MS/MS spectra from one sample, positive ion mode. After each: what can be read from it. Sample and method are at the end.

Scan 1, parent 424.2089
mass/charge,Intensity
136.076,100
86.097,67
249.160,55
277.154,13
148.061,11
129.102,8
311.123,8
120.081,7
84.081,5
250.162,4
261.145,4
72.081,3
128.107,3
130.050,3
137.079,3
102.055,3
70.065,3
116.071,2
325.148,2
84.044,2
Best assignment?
Ion C20H30N3O7+, likely [M+H]+ of C20H29N3O7; structure open. Class: Polypeptides. Estimated probability 0.99. RT 62 s.
Peak formulas, by exact mass: 84.081 = C5H10N+ | 86.097 = C5H12N+ | 120.081 = C8H10N+ | 129.102 = C6H13N2O+ | 136.076 = C8H10NO+ | 148.061 = C5H10NO4+ | 249.160 = C14H21N2O2+ | 277.154 = C15H21N2O3+ | 311.123 = C14H19N2O6+
Structure candidates for C20H29N3O7 [M+H]+, most likely first: Ile-Tyr-Glu, CCC(C)C(N)C(=O)NC(Cc1ccc(O)cc1)C(=O)NC(CCC(=O)O)C(=O)O, p=0.43 | Leu-Tyr-Glu, CC(C)CC(N)C(=O)NC(Cc1ccc(O)cc1)C(=O)NC(CCC(=O)O)C(=O)O, p=0.07 | not listed, p=0.50

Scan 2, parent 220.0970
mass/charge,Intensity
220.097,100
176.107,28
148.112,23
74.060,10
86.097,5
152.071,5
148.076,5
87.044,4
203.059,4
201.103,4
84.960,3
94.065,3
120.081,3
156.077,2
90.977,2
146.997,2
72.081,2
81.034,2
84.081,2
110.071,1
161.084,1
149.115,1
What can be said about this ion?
Ion formula C12H14NO3+; adduct and structure open. Estimated probability 0.98. RT 65 s.
Peak formulas, by exact mass: 72.081 = C4H10N+ | 74.060 = C3H8NO+ | 81.034 = C5H5O+ | 84.081 = C5H10N+ | 87.044 = C4H7O2+ | 94.065 = C6H8N+ | 120.081 = C8H10N+ | 148.076 = C9H10NO+ loss of C3H4O2 | 148.112 = C10H14N+ loss of C2O3 | 152.071 = C8H10NO2+ loss of C4H4O | 176.107 = C11H14NO+ loss of CO2 | 220.097 = precursor

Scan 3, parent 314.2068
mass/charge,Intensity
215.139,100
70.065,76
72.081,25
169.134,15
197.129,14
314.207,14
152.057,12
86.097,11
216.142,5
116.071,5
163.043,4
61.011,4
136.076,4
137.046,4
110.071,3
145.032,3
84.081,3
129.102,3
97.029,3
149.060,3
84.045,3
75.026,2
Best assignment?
Ion C15H28N3O4+, likely [M+H]+ of C15H27N3O4; structure open. Estimated probability 0.97. RT 65 s.
Peak formulas, by exact mass: 70.065 = C4H8N+ | 72.081 = C4H10N+ | 86.097 = C5H12N+ | 116.071 = C5H10NO2+ | 136.076 = C8H10NO+ | 169.134 = C9H17N2O+ | 197.129 = C10H17N2O2+ | 215.139 = C10H19N2O3+ loss of C5H9NO | 314.207 = precursor
Structure candidates for C15H27N3O4 [M+H]+, most likely first: Val-Pro-Val, CC(C)C(N)C(=O)N1CCCC1C(=O)NC(C(=O)O)C(C)C, p=0.22 | Pro-Val-Val, CC(C)C(NC(=O)C(NC(=O)C1CCCN1)C(C)C)C(=O)O, p=0.08 | Val-Val-Pro, CC(C)C(N)C(=O)NC(C(=O)N1CCCC1C(=O)O)C(C)C, p=0.06 | not listed, p=0.64

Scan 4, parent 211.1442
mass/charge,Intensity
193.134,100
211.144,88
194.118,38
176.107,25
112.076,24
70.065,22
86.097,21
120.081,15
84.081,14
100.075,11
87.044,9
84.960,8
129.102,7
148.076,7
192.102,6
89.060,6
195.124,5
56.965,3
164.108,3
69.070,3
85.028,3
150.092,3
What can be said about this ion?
Ion formula C11H19N2O2+; adduct and structure open. Estimated probability 1.00. RT 67 s.
Peak formulas, by exact mass: 70.065 = C4H8N+ | 84.081 = C5H10N+ | 86.097 = C5H12N+ | 87.044 = C4H7O2+ | 100.075 = C5H10NO+ | 112.076 = C6H10NO+ loss of C5H9NO | 120.081 = C8H10N+ loss of C3H9NO2 | 129.102 = C6H13N2O+ loss of C5H6O | 148.076 = C9H10NO+ loss of C2H9NO | 176.107 = C11H14NO+ loss of H2O + NH3 | 193.134 = C11H17N2O+ loss of H2O | 194.118 = C11H16NO2+ loss of NH3 | 211.144 = precursor

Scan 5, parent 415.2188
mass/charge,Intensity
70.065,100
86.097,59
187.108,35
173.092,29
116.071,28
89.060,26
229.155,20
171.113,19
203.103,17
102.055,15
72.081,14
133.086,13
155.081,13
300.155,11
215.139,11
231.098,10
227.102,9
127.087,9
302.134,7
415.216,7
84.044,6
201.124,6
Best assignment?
Ion C18H31N4O7+, likely [M+H]+ of C18H30N4O7; structure open. Estimated probability 0.94. RT 68 s.
Peak formulas, by exact mass: 70.065 = C4H8N+ | 72.081 = C4H10N+ | 84.044 = C4H6NO+ | 86.097 = C5H12N+ | 89.060 = C4H9O2+ | 102.055 = C4H8NO2+ | 116.071 = C5H10NO2+ | 127.087 = C6H11N2O+ | 133.086 = C6H13O3+ | 155.081 = C7H11N2O2+ | 171.113 = C8H15N2O2+ | 173.092 = C7H13N2O3+ | 187.108 = C8H15N2O3+ | 201.124 = C9H17N2O3+ | 203.103 = C8H15N2O4+ | 215.139 = C10H19N2O3+ | 227.102 = C10H15N2O4+ | 229.155 = C11H21N2O3+ | 231.098 = C9H15N2O5+ | 300.155 = C13H22N3O5+ | 302.134 = C12H20N3O6+ | 415.216 = precursor

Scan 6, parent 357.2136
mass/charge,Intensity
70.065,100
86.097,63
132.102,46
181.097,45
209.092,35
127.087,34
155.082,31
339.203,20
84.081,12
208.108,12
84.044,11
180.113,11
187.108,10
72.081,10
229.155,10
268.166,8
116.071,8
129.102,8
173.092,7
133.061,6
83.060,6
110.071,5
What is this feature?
Ion formula probably C16H29N4O5+. Another ion of the same compound would help confirm this. Estimated probability 0.77. RT 69 s.
Peak formulas, by exact mass: 70.065 = C4H8N+ | 72.081 = C4H10N+ | 83.060 = C4H7N2+ | 84.044 = C4H6NO+ | 84.081 = C5H10N+ | 86.097 = C5H12N+ | 110.071 = C5H8N3+ | 116.071 = C5H10NO2+ | 127.087 = C6H11N2O+ | 129.102 = C6H13N2O+ | 132.102 = C6H14NO2+ | 133.061 = C4H9N2O3+ | 155.082 = C7H11N2O2+ | 173.092 = C7H13N2O3+ | 180.113 = C9H14N3O+ | 181.097 = C9H13N2O2+ | 187.108 = C8H15N2O3+ | 208.108 = C10H14N3O2+ | 209.092 = C10H13N2O3+ | 229.155 = C11H21N2O3+ | 268.166 = C13H22N3O3+ loss of C3H7NO2 | 339.203 = C16H27N4O4+ loss of H2O

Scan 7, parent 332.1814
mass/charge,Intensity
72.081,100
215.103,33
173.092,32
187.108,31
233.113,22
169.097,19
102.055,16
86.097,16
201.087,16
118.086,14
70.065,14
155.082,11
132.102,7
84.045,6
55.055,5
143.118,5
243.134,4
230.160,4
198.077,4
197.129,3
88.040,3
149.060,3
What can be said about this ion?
Ion C14H26N3O6+, likely [M+H]+ of C14H25N3O6; structure open. Estimated probability 1.00. RT 69 s.
Peak formulas, by exact mass: 55.055 = C4H7+ | 70.065 = C4H8N+ | 72.081 = C4H10N+ | 84.045 = C4H6NO+ | 86.097 = C5H12N+ | 102.055 = C4H8NO2+ | 118.086 = C5H12NO2+ | 132.102 = C6H14NO2+ | 143.118 = C7H15N2O+ | 155.082 = C7H11N2O2+ | 169.097 = C8H13N2O2+ | 173.092 = C7H13N2O3+ | 187.108 = C8H15N2O3+ | 201.087 = C8H13N2O4+ | 215.103 = C9H15N2O4+ | 233.113 = C9H17N2O5+ loss of C5H9NO | 243.134 = C11H19N2O4+ loss of C3H7NO2

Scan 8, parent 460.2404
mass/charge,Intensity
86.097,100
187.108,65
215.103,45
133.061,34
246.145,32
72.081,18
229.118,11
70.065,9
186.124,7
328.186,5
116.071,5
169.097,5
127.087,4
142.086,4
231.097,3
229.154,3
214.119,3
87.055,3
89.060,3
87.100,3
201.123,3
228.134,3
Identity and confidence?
Ion C19H34N5O8+, likely [M+H]+ of C19H33N5O8; structure open. Estimated probability 1.00. RT 70 s.
Peak formulas, by exact mass: 70.065 = C4H8N+ | 72.081 = C4H10N+ | 86.097 = C5H12N+ | 116.071 = C5H10NO2+ | 127.087 = C6H11N2O+ | 133.061 = C4H9N2O3+ | 169.097 = C8H13N2O2+ | 186.124 = C8H16N3O2+ | 187.108 = C8H15N2O3+ | 215.103 = C9H15N2O4+ | 229.118 = C10H17N2O4+ | 246.145 = C10H20N3O4+ | 328.186 = C15H26N3O5+

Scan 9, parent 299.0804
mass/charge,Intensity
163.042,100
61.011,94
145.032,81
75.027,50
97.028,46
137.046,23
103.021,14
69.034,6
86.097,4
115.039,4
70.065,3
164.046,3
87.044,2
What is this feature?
C11H14N4O4S, seen as [M+H]+. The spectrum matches 5'-Methylthioinosine, CSCC1OC(n2cnc3c(=O)nc[nH]c32)C(O)C1O (MSI level 2). Belongs to Nucleosides, nucleotides, and analogues / 5-deoxyribonucleosides. RT 73 s.
Peak formulas, by exact mass: 61.011 = C2H5S+ | 69.034 = C4H5O+ | 75.027 = C3H7S+ | 97.028 = C5H5O2+ | 103.021 = C4H7OS+ | 115.039 = C5H7O3+ | 137.046 = C5H5N4O+ (*n1cnc2c(=O)nc[nH]c21) | 145.032 = C6H9O2S+ | 163.042 = C6H11O3S+ (*C1OC(CSC)C(O)C1O)

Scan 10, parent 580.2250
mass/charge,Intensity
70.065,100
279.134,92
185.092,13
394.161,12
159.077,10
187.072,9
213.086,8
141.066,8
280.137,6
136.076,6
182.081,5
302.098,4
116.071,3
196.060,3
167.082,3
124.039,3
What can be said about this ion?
Ion C25H34N5O11+, likely [M+H]+ of C25H33N5O11; structure open. Class: Polypeptides. Estimated probability 0.98. RT 75 s.
Peak formulas, by exact mass: 70.065 = C4H8N+ | 136.076 = C8H10NO+ | 141.066 = C6H9N2O2+ | 159.077 = C6H11N2O3+ | 182.081 = C9H12NO3+ | 185.092 = C8H13N2O3+ | 187.072 = C7H11N2O4+ | 213.086 = C9H13N2O4+ | 279.134 = C14H19N2O4+ | 394.161 = C18H24N3O7+
Structure candidates for C25H33N5O11 [M+H]+, most likely first: NCC(=O)NC(CCC(=O)O)C(=O)NC(CC(=O)O)C(=O)N1CCCC1C(=O)NC(Cc1ccc(O)cc1)C(=O)O (in silico), p=0.21 | not listed, p=0.79

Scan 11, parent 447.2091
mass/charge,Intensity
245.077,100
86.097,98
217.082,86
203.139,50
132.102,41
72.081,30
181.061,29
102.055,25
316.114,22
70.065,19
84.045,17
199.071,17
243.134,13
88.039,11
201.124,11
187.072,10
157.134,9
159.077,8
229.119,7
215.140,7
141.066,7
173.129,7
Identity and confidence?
Ion C18H31N4O9+, likely [M+H]+ of C18H30N4O9; structure open. Class: Polypeptides. Estimated probability 0.98. RT 75 s.
Peak formulas, by exact mass: 70.065 = C4H8N+ | 72.081 = C4H10N+ | 84.045 = C4H6NO+ | 86.097 = C5H12N+ | 88.039 = C3H6NO2+ | 102.055 = C4H8NO2+ | 132.102 = C6H14NO2+ | 141.066 = C6H9N2O2+ | 157.134 = C8H17N2O+ | 159.077 = C6H11N2O3+ | 173.129 = C8H17N2O2+ | 181.061 = C8H9N2O3+ | 187.072 = C7H11N2O4+ | 199.071 = C8H11N2O4+ | 201.124 = C9H17N2O3+ | 203.139 = C9H19N2O3+ | 217.082 = C8H13N2O5+ | 229.119 = C10H17N2O4+ | 243.134 = C11H19N2O4+ | 245.077 = C9H13N2O6+ | 316.114 = C12H18N3O7+

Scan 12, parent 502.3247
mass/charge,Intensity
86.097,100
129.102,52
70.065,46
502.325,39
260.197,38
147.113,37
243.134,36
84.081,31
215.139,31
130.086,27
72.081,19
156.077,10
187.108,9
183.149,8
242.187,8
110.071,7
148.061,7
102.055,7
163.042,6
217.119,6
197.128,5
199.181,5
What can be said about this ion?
Ion C23H44N5O7+, likely [M+H]+ of C23H43N5O7; structure open. Class: Polypeptides. Estimated probability 0.97. RT 78 s.
Peak formulas, by exact mass: 70.065 = C4H8N+ | 72.081 = C4H10N+ | 84.081 = C5H10N+ | 86.097 = C5H12N+ | 102.055 = C4H8NO2+ | 110.071 = C5H8N3+ | 129.102 = C6H13N2O+ | 130.086 = C6H12NO2+ | 147.113 = C6H15N2O2+ | 148.061 = C5H10NO4+ | 156.077 = C6H10N3O2+ | 183.149 = C10H19N2O+ | 187.108 = C8H15N2O3+ | 197.128 = C10H17N2O2+ | 199.181 = C11H23N2O+ | 215.139 = C10H19N2O3+ | 217.119 = C9H17N2O4+ | 242.187 = C12H24N3O2+ | 243.134 = C11H19N2O4+ | 260.197 = C12H26N3O3+ | 502.325 = precursor

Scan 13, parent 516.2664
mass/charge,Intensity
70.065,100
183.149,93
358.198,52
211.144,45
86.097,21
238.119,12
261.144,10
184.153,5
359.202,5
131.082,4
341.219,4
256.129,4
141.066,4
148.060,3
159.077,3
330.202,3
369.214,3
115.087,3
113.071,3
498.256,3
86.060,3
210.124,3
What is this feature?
Ion C22H38N5O9+, likely [M+H]+ of C22H37N5O9; structure open. Class: Polypeptides. Estimated probability 1.00. RT 79 s.
Peak formulas, by exact mass: 70.065 = C4H8N+ | 86.097 = C5H12N+ | 131.082 = C5H11N2O2+ | 183.149 = C10H19N2O+ | 211.144 = C11H19N2O2+ | 238.119 = C11H16N3O3+ | 256.129 = C11H18N3O4+ | 261.144 = C11H21N2O5+ | 341.219 = C16H29N4O4+ | 358.198 = C16H28N3O6+

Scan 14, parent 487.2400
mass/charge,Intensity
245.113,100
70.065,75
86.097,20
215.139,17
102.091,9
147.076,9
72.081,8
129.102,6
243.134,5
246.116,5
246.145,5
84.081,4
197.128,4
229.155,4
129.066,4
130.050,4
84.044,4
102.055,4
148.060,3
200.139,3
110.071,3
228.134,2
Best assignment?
Ion formula C21H35N4O9+; adduct and structure open. Class: Polypeptides. Estimated probability 1.00. RT 82 s.
Peak formulas, by exact mass: 70.065 = C4H8N+ | 72.081 = C4H10N+ | 84.081 = C5H10N+ | 86.097 = C5H12N+ | 102.091 = C5H12NO+ | 129.102 = C6H13N2O+ | 147.076 = C5H11N2O3+ | 197.128 = C10H17N2O2+ | 215.139 = C10H19N2O3+ | 243.134 = C11H19N2O4+ | 245.113 = C10H17N2O5+ | 246.145 = C10H20N3O4+

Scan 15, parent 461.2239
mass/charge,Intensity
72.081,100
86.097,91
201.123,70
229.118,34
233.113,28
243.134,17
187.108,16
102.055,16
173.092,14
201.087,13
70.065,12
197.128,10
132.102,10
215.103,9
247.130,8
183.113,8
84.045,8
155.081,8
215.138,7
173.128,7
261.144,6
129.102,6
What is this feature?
Ion C19H33N4O9+, likely [M+H]+ of C19H32N4O9; structure open. Estimated probability 0.98. RT 82 s.
Peak formulas, by exact mass: 70.065 = C4H8N+ | 72.081 = C4H10N+ | 84.045 = C4H6NO+ | 86.097 = C5H12N+ | 102.055 = C4H8NO2+ | 129.102 = C6H13N2O+ | 132.102 = C6H14NO2+ | 155.081 = C7H11N2O2+ | 173.092 = C7H13N2O3+ | 173.128 = C8H17N2O2+ | 183.113 = C9H15N2O2+ | 187.108 = C8H15N2O3+ | 197.128 = C10H17N2O2+ | 201.087 = C8H13N2O4+ | 201.123 = C9H17N2O3+ | 215.103 = C9H15N2O4+ | 215.138 = C10H19N2O3+ | 229.118 = C10H17N2O4+ | 233.113 = C9H17N2O5+ | 243.134 = C11H19N2O4+ | 261.144 = C11H21N2O5+

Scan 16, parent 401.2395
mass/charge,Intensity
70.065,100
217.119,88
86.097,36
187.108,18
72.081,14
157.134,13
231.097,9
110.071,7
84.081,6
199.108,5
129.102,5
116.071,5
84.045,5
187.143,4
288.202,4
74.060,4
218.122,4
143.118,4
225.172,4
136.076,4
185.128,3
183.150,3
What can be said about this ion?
Ion C18H33N4O6+, likely [M+H]+ of C18H32N4O6; structure open. Estimated probability 0.93. RT 83 s.
Peak formulas, by exact mass: 70.065 = C4H8N+ | 72.081 = C4H10N+ | 74.060 = C3H8NO+ | 84.045 = C4H6NO+ | 84.081 = C5H10N+ | 86.097 = C5H12N+ | 110.071 = C5H8N3+ | 116.071 = C5H10NO2+ | 129.102 = C6H13N2O+ | 157.134 = C8H17N2O+ | 187.108 = C8H15N2O3+ | 187.143 = C9H19N2O2+ | 199.108 = C9H15N2O3+ | 217.119 = C9H17N2O4+ | 231.097 = C9H15N2O5+

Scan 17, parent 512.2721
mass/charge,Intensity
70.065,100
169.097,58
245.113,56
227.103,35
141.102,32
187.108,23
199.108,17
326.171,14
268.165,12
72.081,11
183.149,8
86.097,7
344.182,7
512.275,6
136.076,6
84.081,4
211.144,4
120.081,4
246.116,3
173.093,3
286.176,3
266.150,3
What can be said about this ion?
Ion C23H38N5O8+, likely [M+H]+ of C23H37N5O8; structure open. Class: Polypeptides. Estimated probability 1.00. RT 84 s.
Peak formulas, by exact mass: 70.065 = C4H8N+ | 72.081 = C4H10N+ | 84.081 = C5H10N+ | 86.097 = C5H12N+ | 136.076 = C8H10NO+ | 141.102 = C7H13N2O+ | 169.097 = C8H13N2O2+ | 183.149 = C10H19N2O+ | 187.108 = C8H15N2O3+ | 199.108 = C9H15N2O3+ | 227.103 = C10H15N2O4+ | 245.113 = C10H17N2O5+ | 268.165 = C13H22N3O3+ | 326.171 = C15H24N3O5+ | 344.182 = C15H26N3O6+ | 512.275 = precursor
Structure candidates for C23H37N5O8 [M+H]+, most likely first: CC(N)C(=O)N1CCCC1C(=O)NC(C(=O)N1CCCC1C(=O)NC(CCC(=O)O)C(=O)O)C(C)C (in silico), p=0.15 | not listed, p=0.85

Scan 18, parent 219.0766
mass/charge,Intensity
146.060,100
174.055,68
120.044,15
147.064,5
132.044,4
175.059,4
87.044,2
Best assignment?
Ion C11H11N2O3+, likely [M+H]+ of C11H10N2O3; structure open. Estimated probability 0.72. RT 85 s.
Peak formulas, by exact mass: 120.044 = C7H6NO+ loss of C4H5NO2 | 132.044 = C8H6NO+ loss of C3H5NO2 | 146.060 = C9H8NO+ loss of C2H3NO2 | 174.055 = C10H8NO2+ loss of CH3NO

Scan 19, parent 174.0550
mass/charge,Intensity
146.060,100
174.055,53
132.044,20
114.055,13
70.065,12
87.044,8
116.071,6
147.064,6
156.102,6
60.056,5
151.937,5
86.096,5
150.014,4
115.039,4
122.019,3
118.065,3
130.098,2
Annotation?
Ion formula C10H8NO2+; adduct and structure open. Estimated probability 0.99. RT 85 s.
Peak formulas, by exact mass: 132.044 = C8H6NO+ loss of C2H2O | 146.060 = C9H8NO+ loss of CO | 174.055 = precursor
Structure candidates, most likely first: N-Phenylmaleimide, O=C1C=CC(=O)N1c1ccccc1 as [M+H]+, p=0.09 | (2-oxo-2,3-dihydro-1H-indol-3-yl)acetic acid, O=C(O)CC1C(O)=Nc2ccccc21 as [M+H-H2O]+, p=0.06 | not listed, p=0.85

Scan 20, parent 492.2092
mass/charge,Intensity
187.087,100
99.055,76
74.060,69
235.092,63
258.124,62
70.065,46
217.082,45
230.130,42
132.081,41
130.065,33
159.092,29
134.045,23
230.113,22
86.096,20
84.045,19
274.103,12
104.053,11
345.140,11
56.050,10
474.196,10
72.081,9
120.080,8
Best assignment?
Ion C22H30N5O8+, likely [M+H]+ of C22H29N5O8; structure open. Class: Polypeptides. Estimated probability 0.99. RT 86 s.
Peak formulas, by exact mass: 56.050 = C3H6N+ | 70.065 = C4H8N+ | 72.081 = C4H10N+ | 74.060 = C3H8NO+ | 84.045 = C4H6NO+ | 86.096 = C5H12N+ | 99.055 = C4H7N2O+ | 120.080 = C8H10N+ | 130.065 = C9H8N+ | 132.081 = C9H10N+ | 134.045 = C4H8NO4+ | 159.092 = C10H11N2+ | 187.087 = C11H11N2O+ | 217.082 = C8H13N2O5+ | 230.113 = C9H16N3O4+ | 230.130 = C13H16N3O+ | 235.092 = C8H15N2O6+ | 258.124 = C14H16N3O2+ | 274.103 = C10H16N3O6+ | 345.140 = C13H21N4O7+ | 474.196 = C22H28N5O7+ loss of H2O
Structure candidates for C22H29N5O8 [M+H]+, most likely first: CC(N)C(=O)NC(Cc1c[nH]c2ccccc12)C(=O)NC(C(=O)NC(CC(=O)O)C(=O)O)C(C)O (in silico), p=0.16 | not listed, p=0.84

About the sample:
Source given for the study: environmental samples
MS platform: Q Exactive
Study design: Untargeted LC-MS/MS metabolomics of environmental samples from the Earth Microbiome Project 500 (EMP500) sample set. The runs are samples spread over plates, plus blanks, washes and standard mixes.
Preparation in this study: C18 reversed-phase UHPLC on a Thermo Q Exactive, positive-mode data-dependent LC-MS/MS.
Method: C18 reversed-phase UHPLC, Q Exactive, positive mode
Title: EMP 500 Metabolomics
